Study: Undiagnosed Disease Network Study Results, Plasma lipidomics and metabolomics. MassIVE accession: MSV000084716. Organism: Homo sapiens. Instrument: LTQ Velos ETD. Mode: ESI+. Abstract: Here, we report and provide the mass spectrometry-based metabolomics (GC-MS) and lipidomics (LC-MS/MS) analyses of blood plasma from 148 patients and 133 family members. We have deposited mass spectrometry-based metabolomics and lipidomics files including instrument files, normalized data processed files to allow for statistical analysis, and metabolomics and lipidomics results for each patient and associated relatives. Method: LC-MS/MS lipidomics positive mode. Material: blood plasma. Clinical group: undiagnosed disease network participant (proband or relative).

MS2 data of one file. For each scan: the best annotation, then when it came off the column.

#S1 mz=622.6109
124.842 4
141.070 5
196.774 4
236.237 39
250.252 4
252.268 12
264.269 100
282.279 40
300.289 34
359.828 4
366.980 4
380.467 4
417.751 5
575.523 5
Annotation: Fragments are those of a ceramide. Mass fits Cer 40:1;O2, C40H79NO3, as [M+H]+. RT = 1462 s.
Peak assignments: m/z 236.237 C16H30N+; m/z 252.268 C17H34N+; m/z 264.269 C18H34N+; m/z 282.279 C18H36NO+; m/z 300.289 C18H38NO2+

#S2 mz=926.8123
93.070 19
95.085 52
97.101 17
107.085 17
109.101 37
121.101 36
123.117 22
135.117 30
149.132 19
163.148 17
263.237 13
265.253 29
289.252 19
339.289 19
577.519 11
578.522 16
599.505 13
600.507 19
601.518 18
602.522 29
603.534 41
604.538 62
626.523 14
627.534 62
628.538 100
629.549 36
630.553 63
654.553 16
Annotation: triacylglycerol; TG 56:5; C59H104O6; [M+NH4]+. Only the total of carbons and double bonds is known. RT = 1657 s.
Peak assignments: m/z 93.070 C7H9+; m/z 95.085 C7H11+; m/z 97.101 C7H13+; m/z 107.085 C8H11+; m/z 109.101 C8H13+; m/z 121.101 C9H13+; m/z 123.117 C9H15+; m/z 135.117 C10H15+; m/z 149.132 C11H17+; m/z 163.148 C12H19+; m/z 263.237 C18H31O+; m/z 265.253 C18H33O+; m/z 289.252 C20H33O+; m/z 339.289 C21H39O3+; m/z 577.519 C37H69O4+; m/z 599.505 C39H67O4+; m/z 601.518 C39H69O4+; m/z 603.534 C39H71O4+; m/z 626.523 C41H70O4+•; m/z 627.534 C41H71O4+; m/z 629.549 C41H73O4+

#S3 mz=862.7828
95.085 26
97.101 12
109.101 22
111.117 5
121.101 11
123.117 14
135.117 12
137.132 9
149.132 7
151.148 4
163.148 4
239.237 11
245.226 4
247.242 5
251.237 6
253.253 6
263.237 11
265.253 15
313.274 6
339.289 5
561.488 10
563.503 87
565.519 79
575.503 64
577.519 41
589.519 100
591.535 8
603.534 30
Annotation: [M+NH4]+ of TG 51:2, C54H100O6 (rule-based lipid annotation). RT = 1668 s.
Peak assignments: m/z 95.085 C7H11+; m/z 97.101 C7H13+; m/z 109.101 C8H13+; m/z 111.117 C8H15+; m/z 121.101 C9H13+; m/z 123.117 C9H15+; m/z 135.117 C10H15+; m/z 137.132 C10H17+; m/z 149.132 C11H17+; m/z 151.148 C11H19+; m/z 163.148 C12H19+; m/z 239.237 C16H31O+; m/z 245.226 C18H29+; m/z 247.242 C18H31+; m/z 251.237 C17H31O+; m/z 253.253 C17H33O+; m/z 263.237 C18H31O+; m/z 265.253 C18H33O+; m/z 313.274 C19H37O3+; m/z 339.289 C21H39O3+; m/z 561.488 C36H65O4+; m/z 563.503 C36H67O4+; m/z 565.519 C36H69O4+; m/z 575.503 C37H67O4+; m/z 577.519 C37H69O4+; m/z 589.519 C38H69O4+; m/z 591.535 C38H71O4+; m/z 603.534 C39H71O4+

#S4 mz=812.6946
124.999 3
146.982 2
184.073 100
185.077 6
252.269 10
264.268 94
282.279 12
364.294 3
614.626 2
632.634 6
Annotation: Head-group and chain ions give hexosylceramide: HexCer 18:1;O2/24:0, C48H93NO8, [M+H]+. RT = 1458 s.
Peak assignments: m/z 252.269 C17H34N+; m/z 264.268 C18H34N+; m/z 282.279 C18H36NO+; m/z 632.634 C42H82NO2+ (loss of C6H12O6)

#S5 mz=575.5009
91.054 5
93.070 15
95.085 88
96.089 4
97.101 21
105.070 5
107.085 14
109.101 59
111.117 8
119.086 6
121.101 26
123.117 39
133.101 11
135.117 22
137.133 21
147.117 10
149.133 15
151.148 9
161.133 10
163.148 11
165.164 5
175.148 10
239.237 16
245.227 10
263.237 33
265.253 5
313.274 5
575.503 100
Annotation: Likely formula C37H68O5 ([M+H-H2O]+, ion C37H67O4+). Likely class: Glycerolipids. RT = 1650 s.
Peak assignments: m/z 91.054 C7H7+; m/z 93.070 C7H9+; m/z 95.085 C7H11+; m/z 97.101 C7H13+; m/z 105.070 C8H9+; m/z 107.085 C8H11+; m/z 109.101 C8H13+; m/z 111.117 C8H15+; m/z 119.086 C9H11+; m/z 121.101 C9H13+; m/z 123.117 C9H15+; m/z 133.101 C10H13+; m/z 135.117 C10H15+; m/z 137.133 C10H17+; m/z 147.117 C11H15+; m/z 149.133 C11H17+; m/z 151.148 C11H19+; m/z 161.133 C12H17+; m/z 163.148 C12H19+; m/z 165.164 C12H21+; m/z 175.148 C13H19+; m/z 239.237 C16H31O+; m/z 245.227 C18H29+; m/z 263.237 C18H31O+; m/z 265.253 C18H33O+; m/z 313.274 C19H37O3+; m/z 575.503 C37H67O4+ precursor

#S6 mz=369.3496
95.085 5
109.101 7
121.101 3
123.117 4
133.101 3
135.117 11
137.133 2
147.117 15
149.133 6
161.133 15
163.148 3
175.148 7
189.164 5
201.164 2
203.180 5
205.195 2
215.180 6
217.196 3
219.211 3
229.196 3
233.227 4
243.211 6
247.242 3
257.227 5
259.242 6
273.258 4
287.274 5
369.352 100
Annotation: Composition C27H45+; not identified further. Likely class: Steroids and steroid derivatives. RT = 1662 s.
Peak assignments: m/z 95.085 C7H11+; m/z 109.101 C8H13+; m/z 121.101 C9H13+; m/z 123.117 C9H15+; m/z 133.101 C10H13+; m/z 135.117 C10H15+; m/z 137.133 C10H17+; m/z 147.117 C11H15+; m/z 149.133 C11H17+; m/z 161.133 C12H17+; m/z 163.148 C12H19+; m/z 175.148 C13H19+ (loss of C14H26); m/z 189.164 C14H21+ (loss of C13H24); m/z 201.164 C15H21+ (loss of C12H24); m/z 203.180 C15H23+ (loss of C12H22); m/z 205.195 C15H25+ (loss of C12H20); m/z 215.180 C16H23+ (loss of C11H22); m/z 217.196 C16H25+ (loss of C11H20); m/z 219.211 C16H27+ (loss of C11H18); m/z 229.196 C17H25+ (loss of C10H20); m/z 233.227 C17H29+ (loss of C10H16); m/z 243.211 C18H27+ (loss of C9H18); m/z 247.242 C18H31+ (loss of C9H14); m/z 257.227 C19H29+ (loss of C8H16); m/z 259.242 C19H31+ (loss of C8H14); m/z 273.258 C20H33+ (loss of C7H12); m/z 287.274 C21H35+ (loss of C6H10); m/z 369.352 C27H45+ precursor

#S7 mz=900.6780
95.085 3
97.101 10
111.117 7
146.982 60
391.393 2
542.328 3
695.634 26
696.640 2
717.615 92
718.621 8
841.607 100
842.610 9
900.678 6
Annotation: Likely formula C52H96NO7P ([M+Na]+, ion C52H96NNaO7P+). Likely class: Glycerophospholipids. RT = 1432 s.
Peak assignments: m/z 97.101 C7H13+; m/z 111.117 C8H15+; m/z 146.982 C2H5NaO4P+; m/z 718.621 C43H86NNaO3P+ (loss of C9H10O4); m/z 841.607 C49H87NaO7P+ (loss of C3H9N); m/z 900.678 C52H96NNaO7P+ precursor

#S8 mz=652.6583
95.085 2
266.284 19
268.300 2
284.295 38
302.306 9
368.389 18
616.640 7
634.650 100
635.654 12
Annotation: Cer 42:0;O2, C42H85NO3, [M+H]+ (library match). Only the total of carbons and double bonds is known. RT = 1524 s.
Peak assignments: m/z 95.085 C7H11+; m/z 266.284 C18H36N+; m/z 268.300 C18H38N+; m/z 284.295 C18H38NO+; m/z 302.306 C18H40NO2+; m/z 368.389 C24H50NO+; m/z 616.640 C42H82NO+ (loss of 2 H2O); m/z 634.650 C42H84NO2+ (loss of H2O)

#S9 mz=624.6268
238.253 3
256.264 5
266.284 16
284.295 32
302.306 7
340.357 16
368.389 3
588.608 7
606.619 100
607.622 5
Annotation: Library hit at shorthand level: Cer 40:0;O2 | C40H81NO3 | [M+H]+. Only the total of carbons and double bonds is known. Compound class: ceramide. RT = 1479 s.
Peak assignments: m/z 238.253 C16H32N+; m/z 256.264 C16H34NO+; m/z 266.284 C18H36N+; m/z 284.295 C18H38NO+; m/z 302.306 C18H40NO2+; m/z 340.357 C22H46NO+; m/z 368.389 C24H50NO+; m/z 588.608 C40H78NO+ (loss of 2 H2O); m/z 606.619 C40H80NO2+ (loss of H2O)

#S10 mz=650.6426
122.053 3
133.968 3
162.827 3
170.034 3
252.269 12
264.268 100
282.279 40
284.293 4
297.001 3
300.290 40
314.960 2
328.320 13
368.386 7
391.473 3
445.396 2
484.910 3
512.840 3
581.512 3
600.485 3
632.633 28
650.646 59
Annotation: Cer 18:1;O2/24:0, C42H83NO3, [M+H]+; ceramide by its class-specific fragments. RT = 1505 s.
Peak assignments: m/z 252.269 C17H34N+; m/z 264.268 C18H34N+; m/z 282.279 C18H36NO+; m/z 284.293 C18H38NO+; m/z 300.290 C18H38NO2+; m/z 328.320 C20H42NO2+; m/z 632.633 C42H82NO2+ (loss of H2O); m/z 650.646 C42H84NO3+ precursor

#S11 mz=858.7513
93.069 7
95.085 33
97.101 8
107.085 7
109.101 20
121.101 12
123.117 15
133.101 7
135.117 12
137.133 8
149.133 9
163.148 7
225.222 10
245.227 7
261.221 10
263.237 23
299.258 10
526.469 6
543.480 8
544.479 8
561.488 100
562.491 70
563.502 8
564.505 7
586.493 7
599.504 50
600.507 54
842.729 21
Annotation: [M+NH4]+ of TG 51:4, C54H96O6 (rule-based lipid annotation). RT = 1610 s.
Peak assignments: m/z 93.069 C7H9+; m/z 95.085 C7H11+; m/z 97.101 C7H13+; m/z 107.085 C8H11+; m/z 109.101 C8H13+; m/z 121.101 C9H13+; m/z 123.117 C9H15+; m/z 133.101 C10H13+; m/z 135.117 C10H15+; m/z 137.133 C10H17+; m/z 149.133 C11H17+; m/z 163.148 C12H19+; m/z 225.222 C15H29O+; m/z 245.227 C18H29+; m/z 261.221 C18H29O+; m/z 263.237 C18H31O+; m/z 299.258 C18H35O3+; m/z 561.488 C36H65O4+; m/z 563.502 C36H67O4+; m/z 599.504 C39H67O4+

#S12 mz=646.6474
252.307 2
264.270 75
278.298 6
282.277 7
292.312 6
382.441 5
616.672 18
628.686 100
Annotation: Lipid: Cer 18:1;O2/25:0 (C43H85NO3, [M+H-H2O]+). RT = 1532 s.
Peak assignments: m/z 264.270 C18H34N+; m/z 282.277 C18H36NO+; m/z 382.441 C26H56N+

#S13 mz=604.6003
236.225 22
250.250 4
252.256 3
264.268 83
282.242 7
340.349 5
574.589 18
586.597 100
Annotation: Level 3: Cer 18:1;O2/22:0 | C40H79NO3 | [M+H-H2O]+. Double-bond positions are not determined. RT = 1462 s.
Peak assignments: m/z 264.268 C18H34N+; m/z 282.242 C17H32NO2+; m/z 574.589 C39H76NO+ (loss of CH2O)

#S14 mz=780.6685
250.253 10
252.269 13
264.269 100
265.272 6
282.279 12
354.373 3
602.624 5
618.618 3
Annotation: Likely formula C47H91NO8 ([M+H-H2O]+, ion C47H90NO7+). RT = 1433 s.
Peak assignments: m/z 250.253 C17H32N+; m/z 252.269 C17H34N+; m/z 264.269 C18H34N+; m/z 282.279 C18H36NO+; m/z 602.624 C41H80NO+ (loss of C6H10O6)

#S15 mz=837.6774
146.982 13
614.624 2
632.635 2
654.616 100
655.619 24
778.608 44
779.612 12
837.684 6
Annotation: Likely formula C47H95N2O6P ([M+Na]+, ion C47H95N2NaO6P+). Likely class: Sphingolipids. RT = 1455 s.
Peak assignments: m/z 146.982 C2H5NaO4P+; m/z 778.608 C44H86NNaO6P+ (loss of C3H9N); m/z 837.684 C47H95N2NaO6P+ precursor

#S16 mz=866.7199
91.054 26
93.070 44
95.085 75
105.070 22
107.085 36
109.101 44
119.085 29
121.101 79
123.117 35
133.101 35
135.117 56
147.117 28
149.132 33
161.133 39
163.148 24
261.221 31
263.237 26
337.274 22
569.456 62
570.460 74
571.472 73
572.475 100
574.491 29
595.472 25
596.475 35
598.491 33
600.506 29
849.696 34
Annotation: [M+NH4]+ of TG 52:7, C55H92O6 (rule-based lipid annotation). RT = 1545 s.
Peak assignments: m/z 91.054 C7H7+; m/z 93.070 C7H9+; m/z 95.085 C7H11+; m/z 105.070 C8H9+; m/z 107.085 C8H11+; m/z 109.101 C8H13+; m/z 119.085 C9H11+; m/z 121.101 C9H13+; m/z 123.117 C9H15+; m/z 133.101 C10H13+; m/z 135.117 C10H15+; m/z 147.117 C11H15+; m/z 149.132 C11H17+; m/z 161.133 C12H17+; m/z 163.148 C12H19+; m/z 261.221 C18H29O+; m/z 263.237 C18H31O+; m/z 337.274 C21H37O3+; m/z 569.456 C37H61O4+; m/z 571.472 C37H63O4+; m/z 595.472 C39H63O4+; m/z 849.696 C55H93O6+ (loss of NH3)

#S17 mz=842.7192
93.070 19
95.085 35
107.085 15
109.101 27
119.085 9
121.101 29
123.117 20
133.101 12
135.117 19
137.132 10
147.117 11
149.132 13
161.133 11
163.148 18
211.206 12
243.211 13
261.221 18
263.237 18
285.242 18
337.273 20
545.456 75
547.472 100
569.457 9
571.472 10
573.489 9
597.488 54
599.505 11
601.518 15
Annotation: [M+NH4]+ of TG 50:5, C53H92O6 (rule-based lipid annotation). RT = 1573 s.
Peak assignments: m/z 93.070 C7H9+; m/z 95.085 C7H11+; m/z 107.085 C8H11+; m/z 109.101 C8H13+; m/z 119.085 C9H11+; m/z 121.101 C9H13+; m/z 123.117 C9H15+; m/z 133.101 C10H13+; m/z 135.117 C10H15+; m/z 137.132 C10H17+; m/z 147.117 C11H15+; m/z 149.132 C11H17+; m/z 161.133 C12H17+; m/z 163.148 C12H19+; m/z 211.206 C14H27O+; m/z 243.211 C18H27+; m/z 261.221 C18H29O+; m/z 263.237 C18H31O+; m/z 285.242 C17H33O3+; m/z 337.273 C21H37O3+; m/z 545.456 C35H61O4+; m/z 547.472 C35H63O4+; m/z 569.457 C37H61O4+; m/z 571.472 C37H63O4+; m/z 573.489 C37H65O4+; m/z 597.488 C39H65O4+; m/z 599.505 C39H67O4+; m/z 601.518 C39H69O4+

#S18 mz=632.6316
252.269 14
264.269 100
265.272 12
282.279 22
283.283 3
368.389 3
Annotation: Fragments are those of a ceramide. Mass fits Cer 18:1;O2/24:0, C42H83NO3, as [M+H-H2O]+. Double-bond positions are not determined. RT = 1510 s.
Peak assignments: m/z 252.269 C17H34N+; m/z 264.269 C18H34N+; m/z 282.279 C18H36NO+
